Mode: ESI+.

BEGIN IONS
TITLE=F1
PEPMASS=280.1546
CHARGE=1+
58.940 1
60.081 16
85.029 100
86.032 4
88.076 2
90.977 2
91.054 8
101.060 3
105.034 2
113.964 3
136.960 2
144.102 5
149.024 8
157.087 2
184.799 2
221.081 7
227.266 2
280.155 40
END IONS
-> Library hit: Phenylacetyl-carnitine; C15H22NO4; [M]+; C[N+](C)(C)CC(CC(=O)O)OC(=O)Cc1ccccc1. Eluted at 84 s.

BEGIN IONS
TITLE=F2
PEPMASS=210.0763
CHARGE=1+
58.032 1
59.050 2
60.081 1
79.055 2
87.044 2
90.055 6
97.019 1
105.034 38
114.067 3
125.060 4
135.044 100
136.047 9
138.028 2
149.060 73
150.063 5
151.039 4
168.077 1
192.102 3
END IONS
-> Fragment formulas: 149.060 C9H9O2+, 135.044 C8H7O2+, 105.034 C7H5O+, 90.055 C3H8NO2+. Composition C10H12NO4+; not identified further. Eluted at 139 s.

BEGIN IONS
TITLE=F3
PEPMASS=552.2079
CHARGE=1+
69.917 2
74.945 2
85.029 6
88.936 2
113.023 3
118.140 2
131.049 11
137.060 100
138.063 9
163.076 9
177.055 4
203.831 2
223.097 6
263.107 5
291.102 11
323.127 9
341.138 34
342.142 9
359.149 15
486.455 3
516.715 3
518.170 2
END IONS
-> Fragments: 359.149 C20H23O6+, 341.138 C20H21O5+, 291.102 C19H15O3+, 163.076 C10H11O2+, 137.060 C8H9O2+, 131.049 C9H7O+. Ion C26H34NO12+, likely [M+NH4]+ of C26H30O12; structure open. Eluted at 177 s.

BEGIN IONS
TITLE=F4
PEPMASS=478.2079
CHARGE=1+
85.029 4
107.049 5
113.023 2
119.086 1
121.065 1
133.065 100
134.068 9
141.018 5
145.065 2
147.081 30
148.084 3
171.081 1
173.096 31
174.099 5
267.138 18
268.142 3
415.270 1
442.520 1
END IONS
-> Ion C24H32NO9+, likely [M+NH4]+ of C24H28O9; structure open. Eluted at 187 s.

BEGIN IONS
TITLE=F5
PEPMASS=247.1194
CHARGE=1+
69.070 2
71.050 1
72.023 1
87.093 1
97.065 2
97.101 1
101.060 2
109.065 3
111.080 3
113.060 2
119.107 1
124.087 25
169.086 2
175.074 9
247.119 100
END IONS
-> Fragment formulas: 124.087 C6H10N3+, 109.065 C7H9O+. The ion is best explained as C12H15N4O2+. Eluted at 191 s.

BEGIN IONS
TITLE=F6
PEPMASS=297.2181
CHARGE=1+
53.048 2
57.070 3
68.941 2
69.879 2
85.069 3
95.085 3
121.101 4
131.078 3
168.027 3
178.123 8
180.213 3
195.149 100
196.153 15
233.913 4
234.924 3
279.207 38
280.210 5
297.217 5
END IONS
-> Main product ions: 279.207 C16H27N2O2+, 195.149 C11H19N2O+, 178.123 C11H16NO+. Composition C16H29N2O3+; not identified further. Eluted at 228 s.

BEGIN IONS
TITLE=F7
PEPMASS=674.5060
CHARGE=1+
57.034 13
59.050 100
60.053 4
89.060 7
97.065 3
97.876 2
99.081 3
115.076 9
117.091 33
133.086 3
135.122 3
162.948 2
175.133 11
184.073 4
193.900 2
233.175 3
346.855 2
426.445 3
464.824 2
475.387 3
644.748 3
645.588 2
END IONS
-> Peaks explained: 175.133 C9H19O3+, 117.091 C6H13O2+, 115.076 C6H11O2+, 89.060 C4H9O2+, 59.050 C3H7O+, 57.034 C3H5O+. Best structure, with high confidence: PPG (11), CC(O)COC(C)COC(C)COC(C)COC(C)COC(C)COC(C)COC(C)COC(C)COC(C)COC(C)CO (C33H68O12, [M+NH4]+). Likely class: Organooxygen compounds. Eluted at 273 s.
Chance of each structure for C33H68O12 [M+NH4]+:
PPG (11), CC(O)COC(C)COC(C)COC(C)COC(C)COC(C)COC(C)COC(C)COC(C)COC(C)COC(C)CO 0.92
something else 0.08

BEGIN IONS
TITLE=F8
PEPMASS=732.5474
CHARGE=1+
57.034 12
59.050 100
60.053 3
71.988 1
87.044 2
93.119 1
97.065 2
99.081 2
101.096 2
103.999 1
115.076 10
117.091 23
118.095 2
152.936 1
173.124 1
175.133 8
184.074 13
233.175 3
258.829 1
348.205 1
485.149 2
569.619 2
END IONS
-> Main product ions: 175.133 C9H19O3+, 117.091 C6H13O2+, 115.076 C6H11O2+, 59.050 C3H7O+, 57.034 C3H5O+. Best structure, with high confidence: PPG (12), CC(O)COC(C)COC(C)COC(C)COC(C)COC(C)COC(C)COC(C)COC(C)COC(C)COC(C)COC(C)CO (C36H74O13, [M+NH4]+). Likely class: Organooxygen compounds. Eluted at 289 s.
Chance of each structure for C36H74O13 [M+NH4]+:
PPG (12), CC(O)COC(C)COC(C)COC(C)COC(C)COC(C)COC(C)COC(C)COC(C)COC(C)COC(C)COC(C)CO 0.93
something else 0.07

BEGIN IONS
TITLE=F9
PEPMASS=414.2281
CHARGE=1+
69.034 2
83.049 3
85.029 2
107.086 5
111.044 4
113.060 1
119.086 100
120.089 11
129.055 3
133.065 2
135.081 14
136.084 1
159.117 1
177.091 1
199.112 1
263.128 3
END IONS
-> Fragment formulas: 135.081 C9H11O+, 119.086 C9H11+, 107.086 C8H11+. Composition C24H32NO5+; not identified further. Eluted at 327 s.

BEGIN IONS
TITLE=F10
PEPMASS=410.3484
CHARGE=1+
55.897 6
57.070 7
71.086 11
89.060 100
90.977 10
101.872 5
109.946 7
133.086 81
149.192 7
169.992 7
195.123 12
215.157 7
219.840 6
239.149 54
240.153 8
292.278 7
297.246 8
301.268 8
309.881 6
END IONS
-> Assigned ions: 239.149 C10H23O6+, 195.123 C8H19O5+, 71.086 C5H11+, 57.070 C4H9+. Ion C21H48NO6+, likely [M+NH4]+ of C21H44O6; structure open. Eluted at 327 s.
Chance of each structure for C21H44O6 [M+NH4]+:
2-[2-[2-[2-(2-undecoxyethoxy)ethoxy]ethoxy]ethoxy]ethanol, CCCCCCCCCCCOCCOCCOCCOCCOCCO 0.43
CCCCCCCCCC(C)OCCOCCOCCOCCOCCO 0.19
CCCCCCCCC(CC)OCCOCCOCCOCCOCCO 0.06
something else 0.32

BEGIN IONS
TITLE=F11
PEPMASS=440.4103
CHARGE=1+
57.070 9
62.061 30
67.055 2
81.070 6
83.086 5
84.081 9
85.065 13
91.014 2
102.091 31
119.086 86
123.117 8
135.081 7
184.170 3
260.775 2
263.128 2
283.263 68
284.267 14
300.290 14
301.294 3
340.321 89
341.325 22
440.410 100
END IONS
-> Fragments: 340.321 C21H42NO2+, 119.086 C9H11+. Ion C27H54NO3+, likely [M+H]+ of C27H53NO3; structure open. Eluted at 328 s.

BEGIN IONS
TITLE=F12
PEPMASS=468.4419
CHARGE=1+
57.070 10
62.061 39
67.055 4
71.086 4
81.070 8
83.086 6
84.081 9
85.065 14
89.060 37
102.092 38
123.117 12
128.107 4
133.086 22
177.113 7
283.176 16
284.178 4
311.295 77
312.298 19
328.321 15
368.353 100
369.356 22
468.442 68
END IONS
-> Fragments: 368.353 C23H46NO2+, 311.295 C20H39O2+, 102.092 C5H12NO+, 62.061 C2H8NO+. Ion C29H58NO3+, likely [M+H]+ of C29H57NO3; structure open. Eluted at 356 s.
Chance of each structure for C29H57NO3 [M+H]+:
CCCCCCCCCCCCCCCCCC(=O)OCCN1C(C)(C)CC(O)CC1(C)C 0.49
something else 0.51

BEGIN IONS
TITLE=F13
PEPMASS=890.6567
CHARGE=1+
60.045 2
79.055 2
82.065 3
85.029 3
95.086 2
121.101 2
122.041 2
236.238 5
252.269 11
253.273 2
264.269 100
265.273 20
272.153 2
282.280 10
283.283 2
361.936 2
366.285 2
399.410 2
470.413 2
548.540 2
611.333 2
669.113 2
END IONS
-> Assigned ions: 282.280 C18H36NO+, 264.269 C18H34N+, 252.269 C17H34N+, 236.238 C16H30N+. Ion C48H92NO13+, likely [M+H]+ of C48H91NO13; structure open. Eluted at 383 s.

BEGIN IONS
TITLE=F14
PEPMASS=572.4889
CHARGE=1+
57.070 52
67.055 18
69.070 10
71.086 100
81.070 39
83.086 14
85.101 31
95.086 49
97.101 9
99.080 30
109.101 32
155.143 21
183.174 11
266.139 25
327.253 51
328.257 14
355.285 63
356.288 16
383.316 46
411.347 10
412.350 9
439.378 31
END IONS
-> Fragments: 355.285 C21H39O4+, 327.253 C19H35O4+, 71.086 C5H11+, 57.070 C4H9+. Composition C33H66NO6+; not identified further. Likely class: Glycerolipids. Eluted at 388 s.

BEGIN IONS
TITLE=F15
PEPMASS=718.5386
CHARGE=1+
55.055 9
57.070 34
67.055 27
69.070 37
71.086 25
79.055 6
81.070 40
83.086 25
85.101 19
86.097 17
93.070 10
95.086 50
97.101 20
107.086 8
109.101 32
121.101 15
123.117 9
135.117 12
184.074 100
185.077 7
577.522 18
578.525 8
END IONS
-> Peaks explained: 184.074 C5H15NO4P+, 109.101 C8H13+, 95.086 C7H11+, 81.070 C6H9+, 69.070 C5H9+, 57.070 C4H9+. Composition C39H77NO8P+; not identified further. Eluted at 394 s.

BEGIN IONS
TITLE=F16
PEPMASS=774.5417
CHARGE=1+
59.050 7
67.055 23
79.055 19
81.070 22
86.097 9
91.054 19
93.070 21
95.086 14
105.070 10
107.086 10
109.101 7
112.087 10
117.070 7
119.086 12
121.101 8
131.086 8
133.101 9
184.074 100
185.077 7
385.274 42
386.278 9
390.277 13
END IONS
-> Peaks explained: 385.274 C25H37O3+, 184.074 C5H15NO4P+. Composition C45H77NO7P+; not identified further. Eluted at 414 s.

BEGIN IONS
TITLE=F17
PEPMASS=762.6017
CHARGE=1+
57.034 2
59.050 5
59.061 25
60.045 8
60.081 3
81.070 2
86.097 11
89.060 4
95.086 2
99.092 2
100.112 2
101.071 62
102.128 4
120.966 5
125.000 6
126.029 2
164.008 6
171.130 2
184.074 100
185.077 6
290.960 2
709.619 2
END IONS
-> Fragment formulas: 184.074 C5H15NO4P+, 125.000 C2H6O4P+, 86.097 C5H12N+, 60.045 C2H6NO+. Fragments are those of a phosphatidylcholine. Mass fits PC 34:0, C42H84NO8P, as [M+H]+. Eluted at 416 s.

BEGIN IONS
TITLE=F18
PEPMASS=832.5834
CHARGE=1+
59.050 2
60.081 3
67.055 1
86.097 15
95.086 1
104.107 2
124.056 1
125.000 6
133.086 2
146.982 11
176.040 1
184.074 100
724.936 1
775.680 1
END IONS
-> Fragment formulas: 184.074 C5H15NO4P+, 125.000 C2H6O4P+, 86.097 C5H12N+. Ion C48H83NO8P+, likely [M+H]+ of C48H82NO8P; structure open. Likely class: Glycerophospholipids. Eluted at 431 s.

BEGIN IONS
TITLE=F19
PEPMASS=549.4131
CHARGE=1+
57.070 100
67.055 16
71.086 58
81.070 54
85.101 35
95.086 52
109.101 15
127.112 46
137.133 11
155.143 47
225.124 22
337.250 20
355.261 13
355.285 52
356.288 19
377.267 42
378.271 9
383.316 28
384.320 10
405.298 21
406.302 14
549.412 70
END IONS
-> Fragments: 355.285 C21H39O4+, 81.070 C6H9+, 71.086 C5H11+, 57.070 C4H9+. Ion C31H58NaO6+, likely [M+Na]+ of C31H58O6; structure open. Likely class: Glycerolipids. Eluted at 445 s.

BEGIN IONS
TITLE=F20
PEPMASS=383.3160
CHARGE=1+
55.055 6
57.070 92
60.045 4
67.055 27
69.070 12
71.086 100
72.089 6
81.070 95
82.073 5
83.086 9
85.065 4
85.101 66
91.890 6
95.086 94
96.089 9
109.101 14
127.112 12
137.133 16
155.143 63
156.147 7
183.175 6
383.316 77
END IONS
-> Peaks explained: 95.086 C7H11+, 81.070 C6H9+, 71.086 C5H11+. Composition C23H43O4+; not identified further. Likely class: Glycerolipids. May be an in-source fragment. Eluted at 446 s.

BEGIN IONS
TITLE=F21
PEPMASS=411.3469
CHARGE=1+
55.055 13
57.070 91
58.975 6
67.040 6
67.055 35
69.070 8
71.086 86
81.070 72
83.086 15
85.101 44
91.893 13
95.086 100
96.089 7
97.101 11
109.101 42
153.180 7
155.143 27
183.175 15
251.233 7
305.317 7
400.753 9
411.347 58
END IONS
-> Composition C25H47O4+; not identified further. Likely class: Glycerolipids. May be an in-source fragment. Eluted at 457 s.

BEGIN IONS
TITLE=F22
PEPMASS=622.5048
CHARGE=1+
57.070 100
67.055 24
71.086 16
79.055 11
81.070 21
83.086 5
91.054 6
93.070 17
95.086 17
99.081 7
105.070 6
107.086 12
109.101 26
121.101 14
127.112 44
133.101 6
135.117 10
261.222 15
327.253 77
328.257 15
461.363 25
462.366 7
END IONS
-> Fragment formulas: 327.253 C19H35O4+, 127.112 C8H15O+, 109.101 C8H13+, 57.070 C4H9+. [M+NH4]+ of TG 34:3, C37H64O6 (rule-based lipid annotation). Only the total of carbons and double bonds is known. Eluted at 463 s.

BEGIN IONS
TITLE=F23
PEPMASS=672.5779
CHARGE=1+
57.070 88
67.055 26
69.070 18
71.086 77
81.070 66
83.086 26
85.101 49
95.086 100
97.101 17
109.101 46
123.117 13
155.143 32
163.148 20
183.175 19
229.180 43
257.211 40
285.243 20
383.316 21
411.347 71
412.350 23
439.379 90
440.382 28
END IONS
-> Fragments: 439.379 C27H51O4+, 95.086 C7H11+, 71.086 C5H11+, 57.070 C4H9+. Composition C39H78NO7+; not identified further. Likely class: Glycerolipids. Eluted at 466 s.

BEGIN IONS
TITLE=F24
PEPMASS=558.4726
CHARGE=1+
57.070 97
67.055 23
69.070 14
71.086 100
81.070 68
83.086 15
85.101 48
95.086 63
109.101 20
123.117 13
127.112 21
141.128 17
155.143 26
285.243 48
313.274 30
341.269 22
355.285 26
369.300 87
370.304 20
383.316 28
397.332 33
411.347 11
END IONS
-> Fragments: 369.300 C22H41O4+, 95.086 C7H11+, 85.101 C6H13+, 81.070 C6H9+, 71.086 C5H11+, 57.070 C4H9+. Ion C32H64NO6+, likely [M+NH4]+ of C32H60O6; structure open. Likely class: Glycerolipids. Eluted at 468 s.

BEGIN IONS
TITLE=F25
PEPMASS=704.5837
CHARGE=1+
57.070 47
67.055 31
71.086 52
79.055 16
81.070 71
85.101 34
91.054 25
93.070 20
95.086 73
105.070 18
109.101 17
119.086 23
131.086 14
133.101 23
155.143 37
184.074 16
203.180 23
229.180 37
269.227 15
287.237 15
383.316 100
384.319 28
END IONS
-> Peaks explained: 383.316 C23H43O4+, 95.086 C7H11+, 81.070 C6H9+, 71.086 C5H11+. Lipid: TG 40:4 (C43H74O6, [M+NH4]+). Eluted at 472 s.

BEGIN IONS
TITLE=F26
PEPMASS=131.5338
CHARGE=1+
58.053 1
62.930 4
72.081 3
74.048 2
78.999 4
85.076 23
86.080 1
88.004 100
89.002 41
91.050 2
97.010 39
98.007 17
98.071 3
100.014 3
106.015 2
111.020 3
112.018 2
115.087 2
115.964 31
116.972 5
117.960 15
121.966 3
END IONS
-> Not annotated. Eluted at 473 s.

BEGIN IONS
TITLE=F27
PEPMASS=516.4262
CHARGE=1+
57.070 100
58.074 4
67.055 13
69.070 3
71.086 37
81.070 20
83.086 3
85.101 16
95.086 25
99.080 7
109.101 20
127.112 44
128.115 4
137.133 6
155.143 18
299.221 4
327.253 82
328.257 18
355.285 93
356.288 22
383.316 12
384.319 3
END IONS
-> Peaks explained: 355.285 C21H39O4+, 57.070 C4H9+. Ion C29H58NO6+, likely [M+NH4]+ of C29H54O6; structure open. Likely class: Glycerolipids. Eluted at 476 s.

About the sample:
Organism: Mus musculus
Instrument: Q Exactive
Method: C18 positive mode DDA Q Exactive
Data set: Maternal Infant Mouse Antibiotics
